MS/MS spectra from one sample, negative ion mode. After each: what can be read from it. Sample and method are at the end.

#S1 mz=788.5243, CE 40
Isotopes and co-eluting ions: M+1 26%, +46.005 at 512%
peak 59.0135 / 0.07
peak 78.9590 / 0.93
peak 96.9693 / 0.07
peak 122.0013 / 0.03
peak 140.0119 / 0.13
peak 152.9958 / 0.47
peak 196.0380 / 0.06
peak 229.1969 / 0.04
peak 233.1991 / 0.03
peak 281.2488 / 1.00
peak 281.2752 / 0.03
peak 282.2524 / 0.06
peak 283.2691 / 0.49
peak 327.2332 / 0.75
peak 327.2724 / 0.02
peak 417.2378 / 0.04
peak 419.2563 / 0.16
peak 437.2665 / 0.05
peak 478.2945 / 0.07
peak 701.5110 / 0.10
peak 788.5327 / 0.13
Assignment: Level 3: PE 18:1_22:6 | C45H76NO8P | [M-H]-. Retention time: 1.3 min.
Peak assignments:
m/z 59.0135 C2H3O2-
m/z 78.9590 O3P-
m/z 96.9693 H2O4P-
m/z 140.0119 C2H7NO4P-
m/z 152.9958 C3H6O5P-
m/z 196.0380 C5H11NO5P-
m/z 229.1969 C17H25-
m/z 281.2488 C18H33O2-
m/z 327.2332 C22H31O2-
m/z 419.2563 C21H40O6P-
m/z 437.2665 C21H42O7P-
m/z 478.2945 C23H45NO7P-

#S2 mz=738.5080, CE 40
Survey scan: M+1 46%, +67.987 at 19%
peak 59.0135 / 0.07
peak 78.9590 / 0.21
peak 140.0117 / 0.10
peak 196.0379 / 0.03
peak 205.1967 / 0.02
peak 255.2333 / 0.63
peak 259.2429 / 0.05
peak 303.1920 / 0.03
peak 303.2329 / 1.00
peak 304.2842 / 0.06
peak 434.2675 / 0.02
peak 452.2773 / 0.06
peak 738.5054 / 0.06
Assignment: PE 16:0_20:4, C41H74NO8P, [M-H]-; phosphatidylethanolamine by its class-specific fragments. Retention time: 1.3 min.
Peak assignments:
m/z 59.0135 C2H3O2-
m/z 78.9590 O3P-
m/z 140.0117 C2H7NO4P-
m/z 255.2333 C16H31O2-
m/z 259.2429 C19H31-
m/z 303.2329 C20H31O2-
m/z 452.2773 C21H43NO7P-
m/z 738.5054 precursor

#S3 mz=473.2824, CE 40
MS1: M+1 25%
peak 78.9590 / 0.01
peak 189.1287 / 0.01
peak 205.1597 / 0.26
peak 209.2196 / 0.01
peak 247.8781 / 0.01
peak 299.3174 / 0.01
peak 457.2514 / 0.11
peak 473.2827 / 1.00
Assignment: Ion C28H42O4P-, likely [M-H]- of C28H43O4P; structure open. Confidence 0.99. Retention time: 1.4 min.
Possible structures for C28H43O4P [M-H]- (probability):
bis(2,4-ditert-butylphenyl) hydrogen phosphate, CC(C)(C)c1ccc(OP(=O)(O)Oc2ccc(C(C)(C)C)cc2C(C)(C)C)c(C(C)(C)C)c1 (0.44)
bis(3,5-ditert-butyl-4-hydroxyphenyl)phosphinic acid, CC(C)(C)c1cc(P(=O)(O)c2cc(C(C)(C)C)c(O)c(C(C)(C)C)c2)cc(C(C)(C)C)c1O (0.11)
bis(3,5-ditert-butylphenyl) hydrogen phosphate, CC(C)(C)c1cc(OP(=O)(O)Oc2cc(C(C)(C)C)cc(C(C)(C)C)c2)cc(C(C)(C)C)c1 (0.04)
other (0.41)
Peak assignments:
m/z 78.9590 O3P-
m/z 189.1287 C13H17O-
m/z 205.1597 C14H21O-
m/z 457.2514 C27H38O4P- loss of CH4
m/z 473.2827 precursor

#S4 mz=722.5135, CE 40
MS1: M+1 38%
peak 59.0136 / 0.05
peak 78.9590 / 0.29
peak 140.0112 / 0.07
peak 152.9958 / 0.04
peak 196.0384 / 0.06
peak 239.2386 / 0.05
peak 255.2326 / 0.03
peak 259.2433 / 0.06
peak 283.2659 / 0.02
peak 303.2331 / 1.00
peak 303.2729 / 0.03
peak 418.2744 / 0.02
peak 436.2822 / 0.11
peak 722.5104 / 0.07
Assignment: Ion C41H73NO7P-, likely [M-H]- of C41H74NO7P; structure open. Class: Glycerophospholipids. Confidence 0.99. Retention time: 1.4 min.
Peak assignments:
m/z 59.0136 C2H3O2-
m/z 78.9590 O3P-
m/z 140.0112 C2H7NO4P-
m/z 196.0384 C5H11NO5P-
m/z 239.2386 C16H31O-
m/z 259.2433 C19H31-
m/z 303.2331 C20H31O2-
m/z 436.2822 C21H43NO6P-
m/z 722.5104 precursor

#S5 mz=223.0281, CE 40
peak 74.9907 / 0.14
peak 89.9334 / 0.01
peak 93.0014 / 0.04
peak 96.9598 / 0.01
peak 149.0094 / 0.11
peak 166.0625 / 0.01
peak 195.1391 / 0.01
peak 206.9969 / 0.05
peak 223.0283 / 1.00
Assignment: Level 4: C7H11O6S-. Retention time: 1.4 min.
Peak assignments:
m/z 74.9907 C2H3OS-
m/z 93.0014 C2H5O2S-
m/z 96.9598 HO4S-
m/z 149.0094 C4H5O6- loss of C3H6S
m/z 206.9969 C6H7O6S- loss of CH4
m/z 223.0283 precursor

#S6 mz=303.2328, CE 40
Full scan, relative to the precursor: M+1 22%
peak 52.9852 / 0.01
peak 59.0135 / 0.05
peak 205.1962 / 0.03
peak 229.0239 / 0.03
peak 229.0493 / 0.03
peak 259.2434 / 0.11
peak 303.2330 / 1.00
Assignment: Ion formula C20H31O2-; adduct and structure open. Class: Fatty Acyls. May be an in-source fragment. Confidence 1.00. Retention time: 1.4 min.
Peak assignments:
m/z 59.0135 C2H3O2-
m/z 205.1962 C15H25- loss of C5H6O2
m/z 259.2434 C19H31- loss of CO2
m/z 303.2330 precursor

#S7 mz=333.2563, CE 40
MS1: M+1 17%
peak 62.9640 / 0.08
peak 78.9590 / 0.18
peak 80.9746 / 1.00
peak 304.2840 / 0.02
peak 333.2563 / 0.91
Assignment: Ion C18H38O3P-, likely [M-H]- of C18H39O3P; structure open. Confidence 0.95. Retention time: 1.4 min.
Possible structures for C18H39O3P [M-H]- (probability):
CCCCCCCCCCCCCCCCCCO[PH](=O)O (0.29)
octadecan-3-yl dihydrogen phosphite, CCCCCCCCCCCCCCCC(CC)OP(O)O (0.03)
CC(C)CCCCCCCCCCCCCCCOP(O)O (in silico) (0.03)
other (0.65)
Peak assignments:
m/z 78.9590 O3P-
m/z 80.9746 H2O3P-
m/z 333.2563 precursor

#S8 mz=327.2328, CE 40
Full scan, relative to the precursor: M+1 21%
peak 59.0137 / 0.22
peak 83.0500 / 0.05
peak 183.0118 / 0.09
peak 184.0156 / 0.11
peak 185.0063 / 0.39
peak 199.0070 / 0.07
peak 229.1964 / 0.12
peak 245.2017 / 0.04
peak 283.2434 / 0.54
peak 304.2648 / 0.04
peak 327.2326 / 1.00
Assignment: Ion formula C22H31O2-; adduct and structure open. Class: Fatty Acyls. May be an in-source fragment. Confidence 1.00. Retention time: 1.4 min.
Peak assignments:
m/z 59.0137 C2H3O2-
m/z 83.0500 C5H7O-
m/z 229.1964 C17H25- loss of C5H6O2
m/z 283.2434 C21H31- loss of CO2
m/z 327.2326 precursor

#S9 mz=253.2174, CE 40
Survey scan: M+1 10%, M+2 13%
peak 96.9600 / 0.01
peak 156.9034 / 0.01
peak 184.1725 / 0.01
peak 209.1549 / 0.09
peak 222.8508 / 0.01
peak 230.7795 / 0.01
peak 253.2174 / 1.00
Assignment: Ion formula C16H29O2-; adduct and structure open. May be an in-source fragment. Confidence 0.99. Retention time: 1.4 min.
Peak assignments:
m/z 209.1549 C13H21O2- loss of C3H8
m/z 253.2174 precursor

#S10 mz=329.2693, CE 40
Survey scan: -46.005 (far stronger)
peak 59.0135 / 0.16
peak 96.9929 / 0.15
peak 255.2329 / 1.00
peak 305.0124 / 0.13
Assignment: Ion formula C19H37O4-; adduct and structure open. Confidence 1.00. Retention time: 1.4 min.
Peak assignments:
m/z 59.0135 C2H3O2-
m/z 255.2329 C16H31O2- loss of C3H6O2

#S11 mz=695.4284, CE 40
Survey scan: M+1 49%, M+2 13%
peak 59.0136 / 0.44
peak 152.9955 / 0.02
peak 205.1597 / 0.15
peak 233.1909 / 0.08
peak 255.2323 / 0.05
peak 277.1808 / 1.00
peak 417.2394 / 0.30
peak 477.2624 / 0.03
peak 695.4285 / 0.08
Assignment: [M-H]-, C40H60N2O8, CC(C)(C)c1cc(CCC(=O)OCCNC(=O)C(=O)NCCOC(=O)CCc2cc(C(C)(C)C)c(O)c(C(C)(C)C)c2)cc(C(C)(C)C)c1O, Antioxidant 697 [level 2]. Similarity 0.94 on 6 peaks. Retention time: 1.5 min.
Peak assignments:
m/z 59.0136 C2H3O2- acetate or sugar cross-ring ion
m/z 205.1597 C14H21O- (piece *c1cc(C(C)(C)C)c(O)c(C(C)(C)C)c1)
m/z 233.1909 C16H25O- (piece *CCc1cc(C(C)(C)C)c(O)c(C(C)(C)C)c1)
m/z 277.1808 C17H25O3- (piece *OC(=O)CCc1cc(C(C)(C)C)c(O)c(C(C)(C)C)c1)
m/z 417.2394 C23H33N2O5-
m/z 695.4285 precursor

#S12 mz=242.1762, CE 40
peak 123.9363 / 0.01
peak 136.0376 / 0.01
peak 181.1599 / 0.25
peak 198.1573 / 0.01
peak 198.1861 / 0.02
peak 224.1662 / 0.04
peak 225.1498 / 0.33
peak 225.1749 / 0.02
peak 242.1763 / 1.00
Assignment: Ion C13H24NO3-, likely [M-H]- of C13H25NO3; structure open. Class: Fatty Acyls. Confidence 1.00. Retention time: 1.5 min.
Possible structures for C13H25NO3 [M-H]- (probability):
13-amino-13-oxotridecanoic acid, NC(=O)CCCCCCCCCCCC(=O)O (in silico) (0.17)
other (0.83)
Peak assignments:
m/z 181.1599 C12H21O- loss of CH3NO2
m/z 198.1861 C12H24NO- loss of CO2
m/z 224.1662 C13H22NO2- loss of H2O
m/z 225.1498 C13H21O3- loss of NH3
m/z 242.1763 precursor

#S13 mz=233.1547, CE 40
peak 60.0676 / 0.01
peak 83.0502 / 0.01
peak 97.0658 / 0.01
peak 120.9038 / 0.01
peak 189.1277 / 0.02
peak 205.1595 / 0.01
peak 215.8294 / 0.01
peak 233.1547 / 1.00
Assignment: Ion formula C15H21O2-; adduct and structure open. Confidence 0.99. Retention time: 1.5 min.
Peak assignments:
m/z 83.0502 C5H7O-
m/z 97.0658 C6H9O-
m/z 189.1277 C13H17O- loss of C2H4O
m/z 205.1595 C14H21O- loss of CO
m/z 233.1547 precursor

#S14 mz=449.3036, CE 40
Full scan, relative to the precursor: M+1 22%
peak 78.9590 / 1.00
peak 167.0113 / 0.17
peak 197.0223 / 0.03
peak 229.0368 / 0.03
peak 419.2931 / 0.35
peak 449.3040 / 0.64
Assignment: Ion C23H46O6P-, likely [M-H]- of C23H47O6P; structure open. Confidence 0.74. Retention time: 1.6 min.
Possible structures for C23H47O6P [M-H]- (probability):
CCCCCCCCCCCCCCCCCCOP1(=O)OCC(CO)(CO)CO1 (in silico) (0.10)
other (0.90)
Peak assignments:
m/z 78.9590 O3P-
m/z 167.0113 C4H8O5P-
m/z 419.2931 C22H44O5P- loss of CH2O
m/z 449.3040 precursor

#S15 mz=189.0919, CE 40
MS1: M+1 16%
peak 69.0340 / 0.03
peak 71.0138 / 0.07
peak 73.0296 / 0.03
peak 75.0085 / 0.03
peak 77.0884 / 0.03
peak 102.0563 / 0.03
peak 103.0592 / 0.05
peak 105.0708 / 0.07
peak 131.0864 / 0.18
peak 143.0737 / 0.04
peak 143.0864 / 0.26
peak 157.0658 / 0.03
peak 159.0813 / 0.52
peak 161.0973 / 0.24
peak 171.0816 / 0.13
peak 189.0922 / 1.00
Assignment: Ion formula C12H13O2-; adduct and structure open. Class: Benzene and substituted derivatives. Confidence 1.00. Retention time: 1.6 min.
Peak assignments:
m/z 69.0340 C4H5O-
m/z 71.0138 C3H3O2-
m/z 73.0296 C3H5O2-
m/z 105.0708 C8H9- loss of C4H4O2
m/z 131.0864 C10H11- loss of C2H2O2
m/z 143.0864 C11H11- loss of CH2O2
m/z 157.0658 C11H9O- loss of CH4O
m/z 159.0813 C11H11O- loss of CH2O
m/z 161.0973 C11H13O- loss of CO
m/z 171.0816 C12H11O- loss of H2O
m/z 189.0922 precursor

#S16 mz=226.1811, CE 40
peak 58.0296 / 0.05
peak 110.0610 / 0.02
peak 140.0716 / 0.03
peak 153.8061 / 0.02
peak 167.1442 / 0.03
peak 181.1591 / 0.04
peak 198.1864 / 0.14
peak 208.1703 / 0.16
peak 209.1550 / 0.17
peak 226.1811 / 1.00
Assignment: Ion formula C13H24NO2-; adduct and structure open. Class: Fatty Acyls. Confidence 0.98. Retention time: 1.6 min.
Peak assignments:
m/z 58.0296 C2H4NO-
m/z 110.0610 C6H8NO-
m/z 140.0716 C7H10NO2- loss of C6H14
m/z 167.1442 C11H19O- loss of C2H5NO
m/z 181.1591 C12H21O- loss of CH3NO
m/z 198.1864 C12H24NO- loss of CO
m/z 208.1703 C13H22NO- loss of H2O
m/z 209.1550 C13H21O2- loss of NH3
m/z 226.1811 precursor

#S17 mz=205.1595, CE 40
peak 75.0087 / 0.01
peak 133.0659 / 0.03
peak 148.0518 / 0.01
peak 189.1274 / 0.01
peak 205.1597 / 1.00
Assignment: Ion C14H21O-, likely [M-H]- of C14H22O; structure open. Confidence 0.99. Retention time: 1.6 min.
Possible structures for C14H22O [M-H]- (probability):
4-(1,1,3,3-Tetramethylbutyl)phenol, CC(C)(C)CC(C)(C)c1ccc(O)cc1 (0.16)
Phenol, 2-(1,1,3,3-tetramethylbutyl)-, CC(C)(C)CC(C)(C)c1ccccc1O (0.06)
4-(2,5-dimethylhexan-2-yl)phenol, CC(C)CCC(C)(C)c1ccc(O)cc1 (0.05)
4-(2-methylheptan-2-yl)phenol, CCCCCC(C)(C)c1ccc(O)cc1 (0.05)
other (0.68)
Peak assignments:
m/z 133.0659 C9H9O- loss of C5H12
m/z 189.1274 C13H17O- loss of CH4
m/z 205.1597 precursor

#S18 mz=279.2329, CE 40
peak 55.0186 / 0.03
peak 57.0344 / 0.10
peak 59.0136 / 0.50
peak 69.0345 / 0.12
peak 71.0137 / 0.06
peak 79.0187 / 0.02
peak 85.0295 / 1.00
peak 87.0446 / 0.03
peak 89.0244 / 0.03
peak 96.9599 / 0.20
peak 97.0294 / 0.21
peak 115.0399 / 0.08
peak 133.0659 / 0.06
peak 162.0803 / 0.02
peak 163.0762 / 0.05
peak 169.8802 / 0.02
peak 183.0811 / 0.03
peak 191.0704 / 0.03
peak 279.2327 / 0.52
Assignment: Ion C18H31O2-, likely [M-H]- of C18H32O2; structure open. Class: Fatty Acyls. Confidence 0.94. Retention time: 1.6 min.
Peak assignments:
m/z 57.0344 C3H5O-
m/z 59.0136 C2H3O2-
m/z 69.0345 C4H5O-
m/z 71.0137 C3H3O2-
m/z 85.0295 C4H5O2-
m/z 97.0294 C5H5O2-
m/z 133.0659 C9H9O-
m/z 279.2327 precursor

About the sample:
Instrument: Thermo Q Exactive HF-X Orbitrap
Sample: run type: pooled QC; method: data-dependent MS/MS, negative mode; chromatography: HILIC; SeQuant ZIC- pHILIC (150 x 2.1mm,5um); material: Brain
Project: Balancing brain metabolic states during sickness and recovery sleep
